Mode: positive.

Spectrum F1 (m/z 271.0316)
92.049 10 C6H6N+ from *c1ccc(N)cc1
108.044 14 C6H6NO+
110.056 1
116.028 3 C3H6N3S+
156.011 100 C6H6NO2S+ from *S(=O)(=O)c1ccc(N)cc1
157.014 8
158.009 3 C6H8NS2+
271.032 54 C9H11N4O2S2+ (precursor)
Call: Putatively sulfamethizole (C9H10N4O2S2, [M+H]+): Cc1nnc(NS(=O)(=O)c2ccc(N)cc2)s1 No standard was run, so an isomer is possible. Retention 151 s.

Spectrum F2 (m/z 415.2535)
87.043 3 C4H7O2+
89.059 77 C4H9O2+ from *CCOCCO
90.063 2
107.070 2 C4H11O3+ from *OCCOCCO
131.068 3
133.085 97 C6H13O3+ from *CCOCCOCCO
134.089 5
135.098 1
175.094 2
177.112 50 C8H17O4+ from *CCOCCOCCOCCO
178.115 4
221.137 15 C10H21O5+ from *CCOCCOCCOCCOCCO
239.151 2
265.164 4 C12H25O6+ from *CCOCCOCCOCCOCCOCCO
283.174 4 C12H27O7+ from *OCCOCCOCCOCCOCCOCCO
284.178 1
309.190 2 C14H29O7+ from *CCOCCOCCOCCOCCOCCOCCO
327.202 7 C14H31O8+ from *OCCOCCOCCOCCOCCOCCOCCO
371.226 8 C16H35O9+
372.234 2
415.254 100 C18H39O10+ (precursor)
Call: Level 2: Nonaethylene glycol | C18H38O10 | [M+H]+ | OCCOCCOCCOCCOCCOCCOCCOCCOCCO Regioisomers cannot be ruled out by MS2. Retention 156 s.

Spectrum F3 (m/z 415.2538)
87.044 4 C4H7O2+
89.059 75 C4H9O2+ from *CCOCCO
90.062 3
107.071 2 C4H11O3+ from *OCCOCCO
131.070 4 C6H11O3+
133.085 97 C6H13O3+ from *CCOCCOCCO
134.088 7
175.097 2 C8H15O4+
177.112 53 C8H17O4+ from *CCOCCOCCOCCO
178.116 3
195.121 1
221.138 16 C10H21O5+ from *CCOCCOCCOCCOCCO
239.147 2 C10H23O6+ from *OCCOCCOCCOCCOCCO
265.165 5 C12H25O6+ from *CCOCCOCCOCCOCCOCCO
266.166 1
283.173 3 C12H27O7+ from *OCCOCCOCCOCCOCCOCCO
309.191 3 C14H29O7+ from *CCOCCOCCOCCOCCOCCOCCO
327.202 6 C14H31O8+ from *OCCOCCOCCOCCOCCOCCOCCO
371.228 9 C16H35O9+
372.227 2
397.245 2
415.253 100 C18H39O10+ (precursor)
Call: Putatively Nonaethylene glycol (C18H38O10, [M+H]+): OCCOCCOCCOCCOCCOCCOCCOCCOCCO Regioisomers cannot be ruled out by MS2. Retention 157 s.

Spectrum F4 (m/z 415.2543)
87.043 3 C4H7O2+
89.059 82 C4H9O2+ from *CCOCCO
90.062 2
91.071 2
107.069 2
131.072 3
133.085 100 C6H13O3+ from *CCOCCOCCO
134.088 4
175.094 3
177.112 55 C8H17O4+ from *CCOCCOCCOCCO
178.117 3
221.137 16 C10H21O5+ from *CCOCCOCCOCCOCCO
222.143 1
239.148 3 C10H23O6+ from *OCCOCCOCCOCCOCCO
265.168 4
283.175 4 C12H27O7+ from *OCCOCCOCCOCCOCCOCCO
309.190 3 C14H29O7+ from *CCOCCOCCOCCOCCOCCOCCO
327.203 7
328.199 2
371.227 11 C16H35O9+
372.231 1
397.244 1 C18H37O9+
415.253 90 C18H39O10+ (precursor)
Call: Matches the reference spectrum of Nonaethylene glycol. Formula C18H38O10, ion [M+H]+, structure C(CO)OCCOCCOCCOCCOCCOCCOCCOCCO. Compound class: Organic oxygen compounds > Organooxygen compounds. Retention 158 s.

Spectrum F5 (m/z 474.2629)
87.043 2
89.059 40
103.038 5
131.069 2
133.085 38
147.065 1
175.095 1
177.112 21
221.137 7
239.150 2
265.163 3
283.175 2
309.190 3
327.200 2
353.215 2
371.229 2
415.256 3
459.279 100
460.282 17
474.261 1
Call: No annotation. Retention 164 s.

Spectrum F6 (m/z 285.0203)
89.059 2
92.049 10 C6H6N+
102.094 1
108.044 9 C6H6NO+
110.061 2
117.071 1
120.060 2
130.016 2 C4H5ClN3+
131.020 1
156.011 100 C6H6NO2S+
157.014 6
157.991 2
158.012 4
172.008 2
199.001 1
211.099 2
223.065 1
240.102 1
254.954 2
265.255 1
267.159 1
280.935 2
285.021 58 C10H10ClN4O2S+ (precursor)
Call: [M+H]+, C10H9ClN4O2S, Nc1ccc(S(=O)(=O)Nc2ccc(Cl)nn2)cc1, Sulfachloropyridazine [level 2] Could also be Sulfaclozine (Nc1ccc(S(=O)(=O)Nc2cncc(Cl)n2)cc1). Retention 167 s.

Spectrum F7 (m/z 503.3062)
87.043 5
89.059 70 C4H9O2+ from *CCOCCO
90.062 3
107.068 3
117.092 1
131.069 5
133.085 100 C6H13O3+ from *CCOCCOCCO
134.090 5
135.096 1
175.095 4 C8H15O4+
177.112 61 C8H17O4+ from *CCOCCOCCOCCO
178.115 6
219.123 2
221.138 23 C10H21O5+ from *CCOCCOCCOCCOCCO
222.141 3
239.149 2 C10H23O6+ from *OCCOCCOCCOCCOCCO
265.164 8 C12H25O6+ from *CCOCCOCCOCCOCCOCCO
266.170 2
283.176 4 C12H27O7+ from *OCCOCCOCCOCCOCCOCCO
309.193 6
327.200 5 C14H31O8+ from *OCCOCCOCCOCCOCCOCCOCCO
353.216 3
371.228 3
397.244 2
415.254 6
441.273 1
459.280 9
460.283 1
485.296 2
503.306 98 C22H47O12+ (precursor)
Call: [M+H]+, C22H46O12, C(COCCOCCO)OCCOCCOCCOCCOCCOCCOCCOCCO, undecaethylene glycol [level 2] A positional isomer or stereoisomer could give the same spectrum. Class: Organic oxygen compounds / Organooxygen compounds. Retention 167 s.

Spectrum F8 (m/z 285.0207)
75.043 1
80.049 2
88.977 1
92.049 20 C6H6N+ from *c1ccc(N)cc1
93.049 2
108.045 17 C6H6NO+
109.042 1
110.059 2 C6H8NO+
110.108 2
121.103 2
130.013 5
156.010 100 C6H6NO2S+ from *S(=O)(=O)c1ccc(N)cc1
157.018 4
160.039 1
167.962 2
168.930 1
169.067 2
177.110 2
195.124 2
201.984 2
207.053 2
214.923 2
219.052 2
226.929 2
229.035 1
238.000 1
255.991 3
258.946 1
266.133 2
268.028 3
269.100 2
279.112 2
285.021 36 C10H10ClN4O2S+ (precursor)
Call: [M+H]+ of Sulfachloropyridazine (C10H9ClN4O2S); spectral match. Nc1ccc(S(=O)(=O)Nc2ccc(Cl)nn2)cc1. Retention 168 s.

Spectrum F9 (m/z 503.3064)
87.043 4
89.059 65 C4H9O2+ from *CCOCCO
90.062 3
91.075 1
107.070 1 C4H11O3+ from *OCCOCCO
117.090 1 C6H13O2+
131.069 4 C6H11O3+
133.085 90 C6H13O3+ from *CCOCCOCCO
134.089 7
175.097 5 C8H15O4+
177.112 59 C8H17O4+ from *CCOCCOCCOCCO
178.115 6
195.124 1
219.122 1
221.138 16 C10H21O5+ from *CCOCCOCCOCCOCCO
222.141 2
223.154 1
239.148 3 C10H23O6+ from *OCCOCCOCCOCCOCCO
265.164 9 C12H25O6+ from *CCOCCOCCOCCOCCOCCO
266.169 1
283.174 4 C12H27O7+ from *OCCOCCOCCOCCOCCOCCO
309.192 4
310.195 1
327.203 3 C14H31O8+ from *OCCOCCOCCOCCOCCOCCOCCO
353.219 3
371.229 4
397.244 2
415.255 5
416.254 1
441.266 1
459.276 6
460.287 1
503.307 100 C22H47O12+ (precursor)
Call: [M+H]+ of undecaethylene glycol (C22H46O12); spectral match. OCCOCCOCCOCCOCCOCCOCCOCCOCCOCCOCCO. Compound class: Organic oxygen compounds / Organooxygen compounds. Retention 168 s.

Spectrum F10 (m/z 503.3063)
87.044 3 C4H7O2+
89.059 68 C4H9O2+ from *CCOCCO
90.062 2
107.070 2 C4H11O3+ from *OCCOCCO
117.090 1 C6H13O2+
131.070 4 C6H11O3+
133.085 100 C6H13O3+ from *CCOCCOCCO
134.089 6
135.100 1 C6H15O3+ from *CCOCCOCCO
175.095 4
177.112 59 C8H17O4+ from *CCOCCOCCOCCO
178.114 3
179.120 1
195.122 1
219.125 2
221.138 21 C10H21O5+ from *CCOCCOCCOCCOCCO
222.139 1
239.147 2
265.164 9 C12H25O6+ from *CCOCCOCCOCCOCCOCCO
266.169 1
283.176 4 C12H27O7+ from *OCCOCCOCCOCCOCCOCCO
309.190 6
310.192 1
327.201 3 C14H31O8+ from *OCCOCCOCCOCCOCCOCCOCCO
353.219 2
354.220 1
371.229 3
397.243 2
415.253 4
441.267 1
459.279 8
460.282 2
485.301 1
503.306 97 C22H47O12+ (precursor)
Call: Putatively undecaethylene glycol (C22H46O12, [M+H]+): OCCOCCOCCOCCOCCOCCOCCOCCOCCOCCOCCO. Retention 169 s.

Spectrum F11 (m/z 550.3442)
87.043 11 C4H7O2+
89.059 100 C4H9O2+
90.062 4
91.075 2
107.071 3
117.089 2
131.069 8 C6H11O3+
133.085 100 C6H13O3+
134.088 9
175.095 3
177.111 48 C8H17O4+
178.114 9
179.116 1
219.128 2
221.139 12 C10H21O5+
222.142 3
237.132 2
239.148 3
265.165 5 C12H25O6+
283.175 3
309.190 7
327.198 4
353.217 4
354.219 2
371.228 2
397.247 3
415.251 2
441.270 3
459.283 2
461.279 1
503.305 6 C22H47O12+
504.316 2
547.240 2
547.333 70
548.338 36
550.345 4 C23H52NO13+ (precursor)
Call: Ion C23H52NO13+, likely [M+NH4]+ of C23H48O13; structure open. Class: Organooxygen compounds. Retention 172 s.
Candidates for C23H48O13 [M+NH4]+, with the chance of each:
OCCOCCOCCOCCOCCOCCOCCOCCOCCOCCOCCOCO (in silico) 6%
OCCOCCOCCOCCOCCOCCOCCOCCOCCOCCOCC(O)CO (in silico) 5%
none of these 89%

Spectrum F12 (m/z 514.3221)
87.045 5
89.058 16
117.090 7 C6H13O2+
133.085 18 C6H13O3+
166.088 8
177.054 3
177.113 10 C8H17O4+
188.110 3
206.780 4
210.117 8
215.127 100 C11H19O4+
216.134 15
217.134 5
221.139 6
249.818 3
259.152 12 C13H23O5+
276.157 3
303.181 14
304.189 4
327.201 3
347.211 12
391.212 3
393.138 3
435.263 4
438.224 3
479.287 52 C23H43O10+
480.291 9
497.299 41
498.296 13
499.295 3
499.325 4
511.277 4
511.597 5
511.931 4
512.305 3
514.320 55 C23H48NO11+ (precursor)
Call: Ion C23H48NO11+, likely [M+NH4]+ of C23H44O11; structure open. Retention 227 s.
Candidates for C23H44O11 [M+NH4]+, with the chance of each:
O=C(O)CCCCCCCC(=O)OCCOCCOCCOCCOCCOCCOCCO (in silico) 20%
none of these 80%

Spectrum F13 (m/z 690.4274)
89.058 9
103.040 4
125.093 7
133.085 20 C6H13O3+
135.088 5
154.095 4
157.105 4
171.098 3
177.112 6 C8H17O4+
186.949 3
197.116 6 C11H17O3+
198.128 4
199.128 6
215.128 100 C11H19O4+
216.130 11
240.170 4
259.153 16 C13H23O5+
260.155 6
303.180 16 C15H27O6+
347.210 7
362.934 4
391.234 5
392.241 3
398.738 4
435.261 5
523.315 4
562.201 4
655.358 4
655.390 9 C31H59O14+
673.403 9 C31H61O15+
683.944 4
687.299 5
687.365 5
688.296 4
688.370 4
690.425 83 C31H64NO15+ (precursor)
Call: Ion C31H64NO15+, likely [M+NH4]+ of C31H60O15; structure open. Retention 236 s.
Candidates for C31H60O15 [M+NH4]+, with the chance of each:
O=C(O)CCCCCCCC(=O)OCCOCCOCCOCCOCCOCCOCCOCCOCCOCCOCCO (in silico) 19%
none of these 81%

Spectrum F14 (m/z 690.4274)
89.059 12 C4H9O2+
131.068 3
133.085 17 C6H13O3+
151.111 2
177.108 4
180.111 2
185.119 2
197.119 6
197.779 2
215.128 64 C11H19O4+
216.129 9
217.132 2
241.142 3 C13H21O4+
259.158 5
287.175 2
297.142 2
303.183 10 C18H25NO3+•
319.199 2
329.193 2
347.205 3 C17H31O7+
348.212 2
356.136 2
384.409 2
391.231 4
479.288 2
523.324 2
599.315 2
614.740 2
644.428 2
655.394 6
656.396 2
673.397 13 C31H61O15+
674.405 6
675.408 2
687.299 2
690.427 100 C31H64NO15+ (precursor)
Call: Ion C31H64NO15+, likely [M+NH4]+ of C31H60O15; structure open. Retention 237 s.
Candidates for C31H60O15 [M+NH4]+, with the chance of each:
O=C(O)CCCCCCCC(=O)OCCOCCOCCOCCOCCOCCOCCOCCOCCOCCOCCO (in silico) 19%
none of these 81%

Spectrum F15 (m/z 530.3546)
87.043 3
89.060 5 C4H9O2+
90.064 2
100.084 1
111.073 2
117.092 2
133.085 6 C6H13O3+
135.092 1
135.116 1
143.107 100 C8H15O2+
144.107 2
166.101 1
177.111 4
178.114 2
189.165 2
217.124 1
221.133 2
222.142 1
261.122 1
265.174 1
293.200 1
297.132 1
319.208 1
320.212 2
381.230 1
430.257 1
441.187 1
469.304 1
493.303 1
513.250 1
513.328 26 C24H49O11+
514.325 12
515.327 4
527.244 2
528.280 2
530.354 43 C24H52NO11+ (precursor)
Call: Ion C24H52NO11+, likely [M+NH4]+ of C24H48O11; structure open. Retention 258 s.
Candidates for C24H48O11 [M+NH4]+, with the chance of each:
CCCCCC(=O)OCCOCCOCCOCCOCCOCCOCCOCCOCCO 43%
CCC(C)CC(=O)OCCOCCOCCOCCOCCOCCOCCOCCOCCO (in silico) 6%
none of these 51%

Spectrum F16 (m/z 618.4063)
89.059 8 C4H9O2+
133.085 11 C6H13O3+
143.106 99 C8H15O2+
144.107 8
182.970 8
212.916 7
229.920 7
243.940 11
245.937 11
246.921 10
247.931 13
254.923 10
267.943 7
269.935 9
275.174 6
285.952 7
287.951 9
288.935 8
289.943 13
290.930 6
331.952 7
333.947 6
349.965 10
351.963 9
393.969 6
413.976 10
415.980 9
455.993 13
475.991 15
477.991 9
540.005 32
541.007 7
558.013 17
601.381 29 C28H57O13+
602.383 11
618.407 100 C28H60NO13+ (precursor)
Call: Ion C28H60NO13+, likely [M+NH4]+ of C28H56O13; structure open. Retention 262 s.
Candidates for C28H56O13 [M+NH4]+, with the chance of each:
CCCCCC(=O)OCCOCCOCCOCCOCCOCCOCCOCCOCCOCCOCCO 50%
CCC(C)(C)C(=O)OCCOCCOCCOCCOCCOCCOCCOCCOCCOCCOCCO 10%
none of these 40%

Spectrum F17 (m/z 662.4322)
89.059 20 C4H9O2+
90.068 4
117.090 4
118.990 4
133.084 6
143.107 100 C8H15O2+
144.108 9
155.103 3
161.965 3
177.050 3
177.115 6
220.984 3
222.053 3
254.155 4
265.134 4
275.187 6
296.122 3
309.101 4
322.218 3
332.233 3
383.743 3
398.274 4
400.162 4
427.253 4
447.263 4
450.277 3
485.093 3
519.656 4
610.341 3
645.410 16
646.424 9
647.388 4
652.888 4
659.202 4
660.853 5
662.431 94 C30H64NO14+ (precursor)
Call: Ion formula C30H64NO14+; adduct and structure open. Retention 264 s.

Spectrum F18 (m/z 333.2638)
81.070 18 C6H9+
83.085 13 C6H11+
86.898 11
96.088 9
109.100 11 C8H13+
111.114 9
113.095 12 C7H13O+
119.087 8
123.115 12
127.111 12 C8H15O+
133.101 7 C10H13+
135.115 7
137.131 8 C10H17+
139.112 11 C9H15O+
145.121 18 C8H17O2+
153.126 12
161.060 7
167.145 12
169.125 18
183.138 10 C11H19O2+
184.141 7
187.132 31 C10H19O3+
195.138 9
203.131 14
237.123 7
237.182 8
243.208 13
261.221 7 C18H29O+
279.176 8
279.232 100 C18H31O2+
280.234 24
297.247 23
298.235 12
314.263 7
314.737 7
331.196 8
Call: Ion C18H37O5+, likely [M+H]+ of C18H36O5; structure open. Retention 286 s.
Candidates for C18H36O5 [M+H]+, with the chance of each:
10,11,12-trihydroxyoctadecanoic acid, CCCCCCC(O)C(O)C(O)CCCCCCCCC(=O)O 9%
9,11,12-trihydroxyoctadecanoic acid, CCCCCCC(O)C(O)CC(O)CCCCCCCC(=O)O 4%
9,10,12-trihydroxyoctadecanoic acid, CCCCCCC(O)CC(O)C(O)CCCCCCCC(=O)O 4%
Isophloionolic acid, O=C(O)CCCCCCCC(O)C(O)CCCCCCCCO 3%
none of these 80%

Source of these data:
Species: Homo sapiens
Mass spectrometer: maXis impact HD
Material: stool (fecal swab)
Method: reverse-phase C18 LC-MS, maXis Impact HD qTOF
Extract: 90% ethanol-water
Data set: American Gut Phase 1 - Metabolomics
